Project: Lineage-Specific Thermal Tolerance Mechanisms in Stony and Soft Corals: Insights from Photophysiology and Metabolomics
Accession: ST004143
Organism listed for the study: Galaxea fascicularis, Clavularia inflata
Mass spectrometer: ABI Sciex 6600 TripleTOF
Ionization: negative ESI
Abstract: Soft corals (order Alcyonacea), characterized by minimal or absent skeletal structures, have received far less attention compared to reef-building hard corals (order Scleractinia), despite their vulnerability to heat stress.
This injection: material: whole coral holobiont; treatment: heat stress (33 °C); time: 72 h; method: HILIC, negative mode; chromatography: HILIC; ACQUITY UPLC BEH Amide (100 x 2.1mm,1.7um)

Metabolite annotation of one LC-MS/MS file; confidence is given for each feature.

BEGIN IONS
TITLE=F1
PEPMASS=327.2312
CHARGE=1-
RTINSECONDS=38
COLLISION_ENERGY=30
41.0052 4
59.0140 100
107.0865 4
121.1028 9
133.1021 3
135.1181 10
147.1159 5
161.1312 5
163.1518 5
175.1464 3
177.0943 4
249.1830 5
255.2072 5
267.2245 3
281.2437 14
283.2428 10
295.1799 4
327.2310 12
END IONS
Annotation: [M-H]- of FA 22:6, C22H32O2. (p = 0.94).
Peak formulas, by exact mass: 59.0140 = C2H3O2- | 121.1028 = C9H13- | 135.1181 = C10H15- | 283.2428 = C21H31- (CO2 lost) | 327.2310 = C22H31O2- precursor

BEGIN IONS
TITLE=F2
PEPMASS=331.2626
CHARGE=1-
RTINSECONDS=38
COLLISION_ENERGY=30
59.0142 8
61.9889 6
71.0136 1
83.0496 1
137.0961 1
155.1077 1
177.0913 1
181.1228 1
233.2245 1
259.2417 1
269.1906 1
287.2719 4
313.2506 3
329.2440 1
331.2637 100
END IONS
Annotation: Composition C22H35O2-; not identified further. Likely class: Fatty Acyls. (p = 1.00).
Peak formulas, by exact mass: 59.0142 = C2H3O2- | 71.0136 = C3H3O2- | 83.0496 = C5H7O- | 137.0961 = C9H13O- | 155.1077 = C9H15O2- | 177.0913 = C11H13O2- | 181.1228 = C11H17O2- | 259.2417 = C19H31- (C3H4O2 lost) | 269.1906 = C19H25O- (C3H10O lost) | 287.2719 = C21H35- (CO2 lost) | 313.2506 = C22H33O- (H2O lost) | 331.2637 = C22H35O2- precursor

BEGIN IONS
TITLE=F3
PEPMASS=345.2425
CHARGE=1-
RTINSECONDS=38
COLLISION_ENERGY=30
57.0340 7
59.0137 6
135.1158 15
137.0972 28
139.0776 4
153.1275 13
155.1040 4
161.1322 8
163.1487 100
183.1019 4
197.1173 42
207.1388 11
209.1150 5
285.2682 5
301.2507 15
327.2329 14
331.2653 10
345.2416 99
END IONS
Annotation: Composition C22H33O3-; not identified further. (p = 1.00).
Peak formulas, by exact mass: 57.0340 = C3H5O- | 59.0137 = C2H3O2- | 137.0972 = C9H13O- | 153.1275 = C10H17O- | 161.1322 = C12H17- | 163.1487 = C12H19- | 183.1019 = C10H15O3- | 197.1173 = C11H17O3- | 207.1388 = C13H19O2- | 301.2507 = C21H33O- (CO2 lost) | 327.2329 = C22H31O2- (H2O lost)

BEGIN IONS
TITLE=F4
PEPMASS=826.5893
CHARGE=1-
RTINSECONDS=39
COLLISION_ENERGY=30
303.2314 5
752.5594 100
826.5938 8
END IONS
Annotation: Likely formula C44H82NO7P ([M+CH3COO]-, ion C46H85NO9P-). Likely class: Glycerophospholipids. (p = 0.92).
Peak formulas, by exact mass: 303.2314 = C20H31O2- | 826.5938 = C46H85NO9P- precursor

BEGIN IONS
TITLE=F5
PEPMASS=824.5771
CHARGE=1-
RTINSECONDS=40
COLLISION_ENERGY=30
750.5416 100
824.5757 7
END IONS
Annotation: Composition C46H83NO9P-; not identified further. (p = 0.99).
Peak formulas, by exact mass: 750.5416 = C43H77NO7P- (C3H6O2 lost) | 824.5757 = C46H83NO9P- precursor

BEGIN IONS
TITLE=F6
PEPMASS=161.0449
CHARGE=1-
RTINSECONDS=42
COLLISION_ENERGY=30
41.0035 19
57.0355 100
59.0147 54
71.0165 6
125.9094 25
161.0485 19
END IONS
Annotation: Composition C6H9O5-; not identified further. (p = 1.00).
Peak formulas, by exact mass: 41.0035 = C2HO- | 57.0355 = C3H5O- | 59.0147 = C2H3O2-

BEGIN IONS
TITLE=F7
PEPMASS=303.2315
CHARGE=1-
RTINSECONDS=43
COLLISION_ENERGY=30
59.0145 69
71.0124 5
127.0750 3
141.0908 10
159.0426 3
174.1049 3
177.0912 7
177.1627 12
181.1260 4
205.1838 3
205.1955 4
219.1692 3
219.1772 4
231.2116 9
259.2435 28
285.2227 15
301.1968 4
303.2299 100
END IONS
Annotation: Composition C20H31O2-; not identified further. May be an in-source fragment. (p = 1.00).
Peak formulas, by exact mass: 59.0145 = C2H3O2- | 71.0124 = C3H3O2- | 127.0750 = C7H11O2- | 141.0908 = C8H13O2- | 177.0912 = C11H13O2- | 205.1955 = C15H25- (C5H6O2 lost) | 219.1772 = C15H23O- (C5H8O lost) | 231.2116 = C17H27- (C3H4O2 lost) | 259.2435 = C19H31- (CO2 lost) | 285.2227 = C20H29O- (H2O lost) | 303.2299 = C20H31O2- precursor

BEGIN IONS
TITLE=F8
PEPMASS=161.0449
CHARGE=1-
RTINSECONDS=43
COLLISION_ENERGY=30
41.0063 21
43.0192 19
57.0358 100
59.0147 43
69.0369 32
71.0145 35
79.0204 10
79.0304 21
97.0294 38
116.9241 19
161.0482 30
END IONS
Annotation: Composition C6H9O5-; not identified further. (p = 1.00).
Peak formulas, by exact mass: 43.0192 = C2H3O- | 57.0358 = C3H5O- | 59.0147 = C2H3O2- | 71.0145 = C3H3O2- (C3H6O3 lost) | 97.0294 = C5H5O2- (CH2O2 + H2O lost)

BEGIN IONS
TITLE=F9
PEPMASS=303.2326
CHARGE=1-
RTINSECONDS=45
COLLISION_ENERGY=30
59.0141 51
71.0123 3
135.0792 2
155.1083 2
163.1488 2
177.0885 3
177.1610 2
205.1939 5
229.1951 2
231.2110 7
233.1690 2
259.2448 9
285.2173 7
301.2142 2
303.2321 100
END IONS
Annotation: Composition C20H31O2-; not identified further. May be an in-source fragment. (p = 1.00).
Peak formulas, by exact mass: 59.0141 = C2H3O2- | 71.0123 = C3H3O2- | 205.1939 = C15H25- (C5H6O2 lost) | 231.2110 = C17H27- (C3H4O2 lost) | 259.2448 = C19H31- (CO2 lost)

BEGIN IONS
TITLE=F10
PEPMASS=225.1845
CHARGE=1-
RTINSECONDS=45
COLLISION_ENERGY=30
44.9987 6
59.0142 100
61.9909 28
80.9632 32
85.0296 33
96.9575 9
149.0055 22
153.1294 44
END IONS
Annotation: Composition C14H25O2-; not identified further. (p = 0.97).
Peak formulas, by exact mass: 44.9987 = CHO2- | 59.0142 = C2H3O2- | 85.0296 = C4H5O2- | 153.1294 = C10H17O- (C4H8O lost)

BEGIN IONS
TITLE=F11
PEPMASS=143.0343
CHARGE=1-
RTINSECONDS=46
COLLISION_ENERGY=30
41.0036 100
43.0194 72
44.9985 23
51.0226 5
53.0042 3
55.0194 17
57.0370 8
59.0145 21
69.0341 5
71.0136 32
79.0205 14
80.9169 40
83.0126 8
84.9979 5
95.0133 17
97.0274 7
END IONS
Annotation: Composition C6H7O4-; not identified further. (p = 1.00).
Peak formulas, by exact mass: 41.0036 = C2HO- | 43.0194 = C2H3O- | 44.9985 = CHO2- (C5H6O2 lost) | 51.0226 = C4H3- (C2H4O4 lost) | 55.0194 = C3H3O- (C3H4O3 lost) | 59.0145 = C2H3O2- (C4H4O2 lost) | 69.0341 = C4H5O- (C2H2O3 lost) | 71.0136 = C3H3O2- (C3H4O2 lost) | 83.0126 = C4H3O2- (C2H4O2 lost) | 95.0133 = C5H3O2- (CH4O2 lost)

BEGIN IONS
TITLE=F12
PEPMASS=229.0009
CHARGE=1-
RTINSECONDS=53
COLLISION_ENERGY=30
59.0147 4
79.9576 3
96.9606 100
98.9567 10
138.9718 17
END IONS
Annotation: Likely formula C5H10O8S ([M-H]-, ion C5H9O8S-). (p = 0.99).
Peak formulas, by exact mass: 96.9606 = HO4S- | 138.9718 = C2H3O5S- (C3H6O3 lost)
Ranked candidates for C5H10O8S [M-H]-: O=S(=O)(O)OCC1OC(O)C(O)C1O 0.29 | O=C(CO)C(O)C(O)COS(=O)(=O)O (in silico) 0.08 | O=S(=O)(O)OC1OC(CO)C(O)C1O 0.04 | something else 0.59

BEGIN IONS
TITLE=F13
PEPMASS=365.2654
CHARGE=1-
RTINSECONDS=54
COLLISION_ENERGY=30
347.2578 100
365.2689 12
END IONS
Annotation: Likely formula C22H38O4 ([M-H]-, ion C22H37O4-). Likely class: Fatty Acyls. (p = 0.99).
Peak formulas, by exact mass: 347.2578 = C22H35O3- (H2O lost) | 365.2689 = C22H37O4- precursor

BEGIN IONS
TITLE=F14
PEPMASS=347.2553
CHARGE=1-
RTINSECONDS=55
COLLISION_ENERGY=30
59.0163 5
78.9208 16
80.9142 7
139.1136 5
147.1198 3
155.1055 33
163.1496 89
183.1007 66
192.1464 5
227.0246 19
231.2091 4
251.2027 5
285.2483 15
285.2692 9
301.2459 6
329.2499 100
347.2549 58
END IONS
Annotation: Composition C22H35O3-; not identified further. May be an in-source fragment. (p = 1.00).
Peak formulas, by exact mass: 139.1136 = C9H15O- | 163.1496 = C12H19- | 183.1007 = C10H15O3- | 251.2027 = C16H27O2- (C6H8O lost) | 329.2499 = C22H33O2- (H2O lost) | 347.2549 = C22H35O3- precursor

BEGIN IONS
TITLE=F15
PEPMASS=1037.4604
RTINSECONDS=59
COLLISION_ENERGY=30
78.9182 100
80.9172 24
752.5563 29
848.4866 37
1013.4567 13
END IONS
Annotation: Not annotated.

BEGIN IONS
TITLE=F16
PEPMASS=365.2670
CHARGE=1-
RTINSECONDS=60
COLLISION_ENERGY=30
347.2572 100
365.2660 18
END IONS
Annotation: Likely formula C22H38O4 ([M-H]-, ion C22H37O4-). Likely class: Fatty Acyls. (p = 0.99).
Peak formulas, by exact mass: 347.2572 = C22H35O3- (H2O lost) | 365.2660 = C22H37O4- precursor

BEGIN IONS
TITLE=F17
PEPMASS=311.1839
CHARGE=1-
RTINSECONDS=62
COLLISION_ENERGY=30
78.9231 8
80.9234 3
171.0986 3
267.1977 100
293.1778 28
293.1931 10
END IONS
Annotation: Composition C17H27O5-; not identified further. (p = 1.00).
Peak formulas, by exact mass: 267.1977 = C16H27O3- (CO2 lost) | 293.1778 = C17H25O4- (H2O lost)

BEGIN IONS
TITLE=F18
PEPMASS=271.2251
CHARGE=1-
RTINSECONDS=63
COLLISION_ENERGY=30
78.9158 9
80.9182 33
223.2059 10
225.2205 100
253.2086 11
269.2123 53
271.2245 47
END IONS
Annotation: Composition C16H31O3-; not identified further. (p = 1.00).
Peak formulas, by exact mass: 223.2059 = C15H27O- (CH4O2 lost) | 225.2205 = C15H29O- (CH2O2 lost) | 271.2245 = C16H31O3- precursor

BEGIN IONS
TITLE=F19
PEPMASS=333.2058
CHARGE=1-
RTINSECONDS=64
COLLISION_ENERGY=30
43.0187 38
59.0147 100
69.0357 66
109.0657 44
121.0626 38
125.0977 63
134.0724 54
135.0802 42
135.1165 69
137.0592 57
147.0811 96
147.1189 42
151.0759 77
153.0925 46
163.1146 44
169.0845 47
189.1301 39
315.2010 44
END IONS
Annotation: Likely formula C20H30O4 ([M-H]-, ion C20H29O4-). (p = 0.95).
Peak formulas, by exact mass: 43.0187 = C2H3O- | 59.0147 = C2H3O2- | 69.0357 = C4H5O- | 109.0657 = C7H9O- | 125.0977 = C8H13O- | 135.0802 = C9H11O- | 135.1165 = C10H15- | 137.0592 = C8H9O2- | 147.0811 = C10H11O- | 147.1189 = C11H15- | 151.0759 = C9H11O2- | 153.0925 = C9H13O2-

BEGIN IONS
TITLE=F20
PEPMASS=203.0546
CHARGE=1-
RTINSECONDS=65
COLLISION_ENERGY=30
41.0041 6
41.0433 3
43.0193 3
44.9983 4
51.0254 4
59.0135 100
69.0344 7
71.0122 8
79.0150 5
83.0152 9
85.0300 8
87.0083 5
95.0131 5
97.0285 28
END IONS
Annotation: Composition C8H11O6-; not identified further. (p = 1.00).
Peak formulas, by exact mass: 41.0041 = C2HO- | 51.0254 = C4H3- | 59.0135 = C2H3O2- | 69.0344 = C4H5O- | 71.0122 = C3H3O2- | 83.0152 = C4H3O2- | 85.0300 = C4H5O2- | 87.0083 = C3H3O3- | 95.0131 = C5H3O2- | 97.0285 = C5H5O2-
Ranked candidates for C8H12O6 [M-H]-: CC(=O)OC1C2OCC(O2)C(O)C1O 0.10 | CC(=O)OC1C(O)C2COC(O2)C1O 0.10 | something else 0.80
